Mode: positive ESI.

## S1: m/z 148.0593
**top, above 50% of base peak** 84.044 [C4H6NO+ (loss of CH2O2 + H2O)]
**mid, 4-15%** 61.012 / 68.998 [C3HO2+ (loss of C2H9NO2)] / 84.080 / 85.029 [C4H5O2+ (loss of CH5NO2)] / 85.046 / 102.055 [C4H8NO2+ (loss of CH2O2)] / 109.047 / 119.034 [C4H7O4+ (loss of CH3N)] / 133.051 / 135.030
**low, below 4%** 130.051
[M+H]+ of C5H9NO4: glutamic acid, NC(CCC(=O)O)C(=O)O. Class: Carboxylic acids and derivatives. (p = 0.96). Observed at 0.3 min.
Chance of each structure for C5H9NO4 [M+H]+: glutamic acid, NC(CCC(=O)O)C(=O)O, p=96% | something else, p=4%

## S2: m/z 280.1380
**top, above 50% of base peak** 216.122 [C10H18NO4+ (loss of CH2O2 + H2O)]
**high, 15-50%** 198.111 [C10H16NO3+ (loss of CH6O4)] / 244.117 [C11H18NO5+ (loss of 2 H2O)] / 262.128 [C11H20NO6+ (loss of H2O)]
**mid, 4-15%** 84.080 [C5H10N+] / 114.090 [C6H12NO+] / 127.038 [C6H7O3+] / 130.085 [C6H12NO2+] / 143.056 / 150.088 / 154.086 [C8H12NO2+] / 161.067 / 196.096 [C10H14NO3+ (loss of CH8O4)] / 217.125
C11H22NO7+; most likely C11H21NO7 as [M+H]+. No structure assigned. Class: Carboxylic acids and derivatives. (p = 0.99). Observed at 0.3 min.
Chance of each structure for C11H21NO7 [M+H]+: CC(C)C(NCC(=O)C(O)C(O)C(O)CO)C(=O)O, p=22% | N-(1-Deoxy-1-fructosyl)valine, CC(C)C(NCC1(O)OC(CO)C(O)C1O)C(=O)O, p=20% | N-(1-deoxy-fructopyranos-1-yl)-valine betaine, CC(C)C(NCC1(O)OCC(O)C(O)C1O)C(=O)O, p=19% | CC(C)C(NC(C=O)C(O)C(O)C(O)CO)C(=O)O, p=8% | something else, p=31%

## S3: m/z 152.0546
**top, above 50% of base peak** 135.029 [C5H3N4O+ (loss of NH3)]
**high, 15-50%** 110.034 [C4H4N3O+ (loss of CH2N2)] / 152.055
**mid, 4-15%** 80.024 [C3H2N3+ (loss of C2H4N2O)] / 82.041 [C3H4N3+ (loss of C2H2N2O)] / 107.033 / 109.050 [C4H5N4+ (loss of HNCO)] / 128.044 / 134.045 [C5H4N5+ (loss of H2O)] / 136.028
**low, below 4%** 61.013 / 93.009
The ion is C5H6N5O+. Class: Imidazopyrimidines. (p = 1.00). Observed at 0.3 min.

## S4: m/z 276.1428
**top, above 50% of base peak** 230.137 [C11H20NO4+ (loss of CH2O2)]
**high, 15-50%** 112.039 [C5H6NO2+] / 128.106 [C7H14NO+] / 143.057 / 161.066 / 169.077 / 173.036 / 212.128 [C11H18NO3+ (loss of CH2O2 + H2O)] / 215.083 / 258.129
**mid, 4-15%** 86.096 [C5H12N+] / 87.032 / 98.094 / 187.052
The ion is C12H22NO6+. Class: Carboxylic acids and derivatives. (p = 1.00). Observed at 0.4 min.
Chance of each structure for C12H23NO7 [M+H-H2O]+: CC(C)CC(NCC(=O)C(O)C(O)C(O)CO)C(=O)O, p=17% | CC(C)CC(NC(C=O)C(O)C(O)C(O)CO)C(=O)O, p=16% | something else, p=67%

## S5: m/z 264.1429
**top, above 50% of base peak** 200.126 [C10H18NO3+ (loss of CH2O2 + H2O)]
**high, 15-50%** 131.056 / 182.117 [C10H16NO2+ (loss of CH6O4)] / 228.122 [C11H18NO4+ (loss of 2 H2O)]
**mid, 4-15%** 86.096 [C5H12N+] / 87.032 / 98.096 [C6H12N+] / 114.053 [C5H8NO2+] / 126.054 [C6H8NO2+] / 128.106 [C7H14NO+] / 144.064 [C6H10NO3+] / 201.130 / 218.137 [C10H20NO4+ (loss of CH2O2)] / 246.133 [C11H20NO5+ (loss of H2O)]
C11H22NO6+; most likely C11H21NO6 as [M+H]+. No structure assigned. Class: Carboxylic acids and derivatives. (p = 0.99). Observed at 0.4 min.
Chance of each structure for C11H21NO6 [M+H]+: CC(C)CC(NCC(=O)C(O)C(O)CO)C(=O)O, p=19% | CC(C)CC(NCC1(O)OCC(O)C1O)C(=O)O (in silico), p=16% | something else, p=65%

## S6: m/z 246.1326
**top, above 50% of base peak** 182.115 / 200.127 [C10H18NO3+ (loss of CH2O2)]
**high, 15-50%** 87.032 / 126.054 [C6H8NO2+] / 128.107 [C7H14NO+] / 131.057 / 136.061 [C4H10NO4+] / 144.063 / 202.106 [C9H16NO4+ (loss of C2H4O)]
**mid, 4-15%** 84.080 [C5H10N+] / 98.096 [C6H12N+] / 128.070 [C6H10NO2+] / 140.069 [C7H10NO2+] / 140.103
The ion is C11H20NO5+. Class: Carboxylic acids and derivatives. (p = 0.99). Observed at 0.4 min.
Chance of each structure for C11H19NO5 [M+H]+: CC(C)CC(C(=O)O)N1CC(O)CC1C(=O)O, p=11% | something else, p=89%

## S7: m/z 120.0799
**top, above 50% of base peak** 103.053 [C8H7+ (loss of NH3)]
**high, 15-50%** 91.054 [C7H7+ (loss of CH3N)] / 105.044 / 120.080 [precursor]
**mid, 4-15%** 77.038 [C6H5+ (loss of C2H5N)] / 92.058 / 95.049 / 102.046 / 104.056 / 118.064
**low, below 4%** 81.033 / 93.058
The ion is C8H10N+. (p = 1.00). Observed at 0.5 min.

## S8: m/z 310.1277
**top, above 50% of base peak** 120.080 [C8H10N+]
**high, 15-50%** 123.044 [C7H7O2+] / 132.080 [C9H10N+] / 136.075 [C8H10NO+] / 165.053 / 166.085 [C9H12NO2+] / 264.121 [C14H18NO4+ (loss of CH2O2)]
**mid, 4-15%** 103.054 [C8H7+] / 105.070 [C8H9+] / 110.069 / 121.082 / 202.086 [C12H12NO2+] / 246.112 [C14H16NO3+ (loss of CH2O2 + H2O)] / 292.116 [C15H18NO5+ (loss of H2O)]
The ion is C15H20NO6+. (p = 0.99). Observed at 0.5 min.

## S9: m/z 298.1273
**top, above 50% of base peak** 234.111 [C13H16NO3+ (loss of CH2O2 + H2O)]
**high, 15-50%** 120.080 [C8H10N+] / 130.064 [C9H8N+] / 131.056 / 132.080 [C9H10N+] / 144.079 [C10H10N+] / 156.079 [C11H10N+] / 162.090 [C10H12NO+] / 216.102 [C13H14NO2+ (loss of CH6O4)] / 262.106 [C14H16NO4+ (loss of 2 H2O)]
**mid, 4-15%** 103.053 [C8H7+] / 198.091 [C13H12NO+] / 235.114 / 280.117 [C14H18NO5+ (loss of H2O)]
C14H20NO6+; most likely C14H19NO6 as [M+H]+. No structure assigned. Class: Carboxylic acids and derivatives. (p = 0.99). Observed at 0.6 min.
Chance of each structure for C14H19NO6 [M+H]+: O=C(O)C(Cc1ccccc1)NCC1(O)OCC(O)C1O, p=28% | O=CC(NC(Cc1ccccc1)C(=O)O)C(O)C(O)CO (in silico), p=5% | O=C(O)C(Cc1ccccc1)N=CC(O)C(O)C(O)CO (in silico), p=3% | something else, p=64%

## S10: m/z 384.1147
**top, above 50% of base peak** 252.071
**high, 15-50%** 136.062 / 162.076 / 188.056 / 192.049 / 234.060
**mid, 4-15%** 120.081 [C8H10N+] / 148.059 [C5H10NO4+] / 206.069 [C8H8N5O2+] / 213.120 / 253.074
**low, below 4%** 384.114 [precursor]
[M+H]+ of C14H17N5O8: S-N6-succinyladenosine, O=C(O)CC(Nc1ncnc2c1ncn2C1OC(CO)C(O)C1O)C(=O)O. Class: Purine nucleosides. (p = 0.96). Observed at 0.7 min.
Chance of each structure for C14H17N5O8 [M+H]+: S-N6-succinyladenosine, O=C(O)CC(Nc1ncnc2c1ncn2C1OC(CO)C(O)C1O)C(=O)O, p=96% | something else, p=4%

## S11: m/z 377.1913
**top, above 50% of base peak** 216.122 [C10H18NO4+]
**high, 15-50%** 198.111 [C10H16NO3+] / 293.147 / 341.169 [C16H25N2O6+ (loss of 2 H2O)]
**mid, 4-15%** 116.069 / 150.090 [C9H12NO+] / 173.126 / 180.100 / 199.114 / 215.136 / 217.124 / 234.132 [C10H20NO5+] / 342.172 / 359.181 [C16H27N2O7+ (loss of H2O)]
C16H29N2O8+; most likely C16H28N2O8 as [M+H]+. No structure assigned. Class: Carboxylic acids and derivatives. (p = 0.99). Observed at 0.7 min.
Chance of each structure for C16H28N2O8 [M+H]+: CC(C)C(NCC(=O)C(O)C(O)C(O)CO)C(=O)N1CCCC1C(=O)O (in silico), p=14% | something else, p=86%

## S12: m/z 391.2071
**top, above 50% of base peak** 230.138 [C11H20NO4+]
**high, 15-50%** 212.128 [C11H18NO3+] / 231.140 / 307.164 [C16H23N2O4+ (loss of CH8O4)] / 355.186 [C17H27N2O6+ (loss of 2 H2O)]
**mid, 4-15%** 116.069 / 138.057 / 164.107 [C10H14NO+] / 170.113 / 217.135 / 229.156 [C11H21N2O3+] / 232.145 / 242.101 [C11H16NO5+] / 308.165
C17H31N2O8+; most likely C17H30N2O8 as [M+H]+. No structure assigned. Class: Carboxylic acids and derivatives. (p = 0.93). Observed at 1.2 min.
Chance of each structure for C17H30N2O8 [M+H]+: CC(C)CC(NCC(=O)C(O)C(O)C(O)CO)C(=O)N1CCCC1C(=O)O (in silico), p=17% | CCC(C)C(NCC(=O)C(O)C(O)C(O)CO)C(=O)N1CCCC1C(=O)O (in silico), p=3% | something else, p=80%

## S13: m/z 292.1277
**top, above 50% of base peak** 120.080 [C8H10N+] / 188.068 [C6H10N3O4+]
**high, 15-50%** 130.063 / 136.075 [C8H10NO+] / 144.081 [C10H10N+] / 146.057 / 186.090 [C12H12NO+]
**mid, 4-15%** 84.044 [C4H6NO+] / 103.053 [C8H7+] / 115.049 [C4H7N2O2+] / 118.063 / 119.048 [C8H7O+] / 132.080 [C9H10N+] / 159.089
The ion is C14H18N3O4+. Class: Carboxylic acids and derivatives. (p = 0.99). Observed at 1.5 min.
Chance of each structure for C14H17N3O4 [M+H]+: NC(CO)C(=O)NC(Cc1c[nH]c2ccccc12)C(=O)O, p=30% | Trp-Ser, NC(Cc1c[nH]c2ccccc12)C(=O)NC(CO)C(=O)O, p=3% | something else, p=67%

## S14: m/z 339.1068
**top, above 50% of base peak** 145.028 [C9H5O2+] / 177.054 [C10H9O3+]
**mid, 4-15%** 117.033 [C8H5O+] / 146.030 / 149.059 [C9H9O2+] / 178.057
The ion is C16H19O8+. Class: Cinnamic acids and derivatives. (p = 0.99). Observed at 1.8 min.

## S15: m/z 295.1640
**top, above 50% of base peak** 136.075 [C8H10NO+]
**high, 15-50%** 91.054 [C7H7+] / 119.047
**mid, 4-15%** 92.057 / 114.037 / 116.070 [C5H10NO2+] / 120.053 / 137.078 / 229.100 [C13H13N2O2+ (loss of C2H10O2)]
**low, below 4%** 70.067 / 130.030 / 147.041
H-Tyr-Leu-OH, CC(C)CC(NC(=O)C(N)Cc1ccc(O)cc1)C(=O)O or a close isomer (C15H22N2O4, [M+H]+). Class: Carboxylic acids and derivatives. (p = 0.93). Observed at 2.0 min.
Chance of each structure for C15H22N2O4 [M+H]+: H-Tyr-Leu-OH, CC(C)CC(NC(=O)C(N)Cc1ccc(O)cc1)C(=O)O, p=39% | H-Tyr-Ile-OH, CCC(C)C(NC(=O)C(N)Cc1ccc(O)cc1)C(=O)O, p=9% | something else, p=52%

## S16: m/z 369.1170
**top, above 50% of base peak** 175.037 [C10H7O3+] / 207.063 [C11H11O4+]
**high, 15-50%** 147.042 / 177.053
**mid, 4-15%** 119.047 / 145.028 [C9H5O2+] / 157.041 / 176.042 / 178.056 / 208.066
The ion is C17H21O9+. Class: Cinnamic acids and derivatives. (p = 1.00). Observed at 2.3 min.

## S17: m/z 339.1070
**top, above 50% of base peak** 145.027 [C9H5O2+] / 177.054 [C10H9O3+]
**mid, 4-15%** 117.033 [C8H5O+] / 146.030 / 149.059 [C9H9O2+] / 178.057
The ion is C16H19O8+. Class: Cinnamic acids and derivatives. (p = 0.99). Observed at 2.3 min.

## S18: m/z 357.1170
**top, above 50% of base peak** 145.027 [C9H5O2+] / 177.053 [C10H9O3+]
**mid, 4-15%** 117.032 [C8H5O+] / 146.029 / 149.058 / 163.037 [C9H7O3+] / 178.057
C16H21O9+; most likely C16H20O9 as [M+H]+. No structure assigned. Class: Cinnamic acids and derivatives. (p = 0.99). Observed at 2.3 min.
Chance of each structure for C16H20O9 [M+H]+: Feruloyl Hexoside, COc1cc(C=CC(=O)OC2OC(CO)C(O)C(O)C2O)ccc1O, p=20% | HY-N2723, COc1cc(C=CC(=O)OCC2OC(O)C(O)C(O)C2O)ccc1O, p=8% | something else, p=72%

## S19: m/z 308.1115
**top, above 50% of base peak** 130.065 [C9H8N+]
**high, 15-50%** 244.099 [C14H14NO3+ (loss of CH2O2 + H2O)]
**mid, 4-15%** 118.064 [C8H8N+] / 131.068 / 152.054 [C4H10NO5+] / 158.062 [C10H8NO+] / 160.073 / 262.105 [C14H16NO4+ (loss of CH2O2)]
C15H18NO6+; most likely C15H17NO6 as [M+H]+. No structure assigned. (p = 0.97). Observed at 2.8 min.

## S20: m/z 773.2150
**top, above 50% of base peak** 287.054 [C15H11O6+] / 449.108 [C21H21O11+]
**high, 15-50%** 288.058 / 611.163 [C27H31O16+]
**mid, 4-15%** 450.111 / 612.165
**low, below 4%** 289.059
The ion is C33H41O21+. Class: Flavonoids. (p = 1.00). Observed at 2.8 min.

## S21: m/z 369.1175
**top, above 50% of base peak** 175.038 [C10H7O3+] / 207.064 [C11H11O4+]
**high, 15-50%** 119.049 [C8H7O+] / 147.042
**mid, 4-15%** 176.041 / 179.068 / 208.067
**low, below 4%** 91.056 / 127.038 / 157.039
The ion is C17H21O9+. Class: Cinnamic acids and derivatives. (p = 1.00). Observed at 2.9 min.

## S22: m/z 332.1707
**top, above 50% of base peak** 144.043
**mid, 4-15%** 84.045 [C4H6NO+] / 84.082 [C5H10N+] / 120.082 [C8H10N+] / 126.102 [C6H12N3+] / 145.046 / 149.058 / 169.078 [C11H9N2+] / 172.106 [C7H14N3O2+] / 189.134 [C7H17N4O2+] / 332.171 [precursor]
**low, below 4%** 259.104
C16H22N5O3+; most likely C16H21N5O3 as [M+H]+. No structure assigned. (p = 0.95). Observed at 2.9 min.
Chance of each structure for C16H21N5O3 [M+H]+: CN(CCCC(NC(=O)c1c[nH]c2ccccc12)C(=O)O)C(=N)N (in silico), p=7% | CN=C(N)NCCCC(NC(=O)c1c[nH]c2ccccc12)C(=O)O (in silico), p=3% | something else, p=90%

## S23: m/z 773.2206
**top, above 50% of base peak** 287.056 [C15H11O6+]
**high, 15-50%** 288.059 / 449.112
**mid, 4-15%** 145.049 [C6H9O4+] / 450.113
The ion is C33H41O21+. Class: Flavonoids. (p = 1.00). Observed at 3.3 min.

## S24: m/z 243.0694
**top, above 50% of base peak** 151.022 [C8H7OS+ (loss of C3H8O3)] / 179.016 [C9H7O2S+ (loss of C2H8O2)] / 226.067
**high, 15-50%** 123.027 [C7H7S+] / 161.017 / 165.055 [C9H9O3+ (loss of C2H6OS)] / 180.078 / 183.048 [C9H11O2S+ (loss of C2H4O2)] / 211.042 [C10H11O3S+ (loss of CH4O)]
**mid, 4-15%** 107.049 [C7H7O+] / 137.061 [C8H9O2+] / 168.025 / 227.068 / 228.048
C11H15O4S+; most likely C11H14O4S as [M+H]+. No structure assigned. Class: Phenols. (p = 0.99). Observed at 3.3 min.
Chance of each structure for C11H14O4S [M+H]+: COc1cc(C=CS(C)=O)cc(OC)c1O (in silico), p=19% | something else, p=81%

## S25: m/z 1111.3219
**top, above 50% of base peak** 177.055 [C10H9O3+]
**high, 15-50%** 339.109 [C16H19O8+] / 501.165
**mid, 4-15%** 178.058 / 287.055 [C15H11O6+] / 321.101 / 502.166
**low, below 4%** 195.062 / 322.101 / 449.109
COc1cc(C=CC(=O)OC2C(OC3C(Oc4c(-c5ccc(O)cc5)oc5cc(OC6OC(CO)C(OC7OC(CO)C(O)C(O)C7O)C(O)C6O)cc(O)c5c4=O)OC(CO)C(O)C3O)OC(CO)C(O)C2O)ccc1O or a close isomer (C49H58O29, [M+H]+). Class: Flavonoids. (p = 0.92). Observed at 3.3 min.

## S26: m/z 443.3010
**top, above 50% of base peak** 443.302 [precursor]
**high, 15-50%** 86.097 [C5H12N+] / 175.119 [C6H15N4O2+] / 271.177 [C12H23N4O3+]
**mid, 4-15%** 112.090 / 115.085 / 116.072 [C5H10NO2+] / 128.107 [C7H14NO+] / 130.069 / 156.114 [C7H14N3O+] / 158.093 [C6H12N3O2+] / 160.076 [C10H10NO+] / 229.123 [C15H17O2+] / 272.177
C20H39N6O5+; most likely C20H38N6O5 as [M+H]+. No structure assigned. Class: Polypeptides. (p = 0.98). Observed at 3.5 min.
Chance of each structure for C20H38N6O5 [M+H]+: Leupeptin acid, CC(=O)NC(CC(C)C)C(=O)NC(CC(C)C)C(=O)NC(CCCN=C(N)N)C(=O)O, p=19% | CCC(C)C(NC(C)=O)C(=O)NC(CC(C)C)C(=O)NC(CCCN=C(N)N)C(=O)O (in silico), p=7% | something else, p=74%

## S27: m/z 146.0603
**top, above 50% of base peak** 91.055 [C7H7+ (loss of C2HNO)] / 117.057 / 118.065 [C8H8N+ (loss of CO)]
**mid, 4-15%** 65.041 / 89.041 / 119.068
The ion is C9H8NO+. Class: Indoles and derivatives. (p = 0.91). Observed at 3.6 min.

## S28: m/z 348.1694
**top, above 50% of base peak** 174.056 [C10H8NO2+]
**high, 15-50%** 159.031 / 177.042
**mid, 4-15%** 86.072 [C3H8N3+] / 87.080 [C5H11O+] / 112.087 [C5H10N3+] / 119.069 / 120.080 [C8H10N+] / 143.036 / 144.044 [C9H6NO+] / 175.059 / 201.100 / 317.150 / 348.168 [precursor]
C16H22N5O4+; most likely C16H21N5O4 as [M+H]+. No structure assigned. Class: Carboxylic acids and derivatives. (p = 0.98). Observed at 3.7 min.

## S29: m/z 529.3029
**top, above 50% of base peak** 86.098 [C5H12N+] / 256.166 [C12H22N3O3+] / 284.162
**high, 15-50%** 133.060 [C4H9N2O3+] / 143.119 [C7H15N2O+] / 171.077 [C7H11N2O3+] / 246.146 [C10H20N3O4+] / 285.166
**mid, 4-15%** 87.102 / 114.055 [C5H8NO2+] / 144.121 / 229.120 / 238.156 [C12H20N3O2+] / 257.169
C23H41N6O8+; most likely C23H40N6O8 as [M+H]+. No structure assigned. (p = 0.95). Observed at 3.8 min.

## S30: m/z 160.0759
**top, above 50% of base peak** 117.058 / 129.058
**high, 15-50%** 102.047 / 128.050 [C9H6N+ (loss of CH4O)] / 130.066 [C9H8N+ (loss of CH2O)] / 145.052
**mid, 4-15%** 78.046 / 89.041 / 90.048 / 103.053 [C8H7+ (loss of C2H3NO)] / 116.049 [C8H6N+ (loss of C2H4O)] / 118.061 / 144.043 [C9H6NO+ (loss of CH4)] / 146.061 [C9H8NO+ (loss of CH2)]
The ion is C10H10NO+. (p = 1.00). Observed at 3.9 min.

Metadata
Source given for the study: food metagenome
Mass spectrometer: maXis
Sample: method: dilution 1x
Data set: GFOP - subsets - Qemistree
Repository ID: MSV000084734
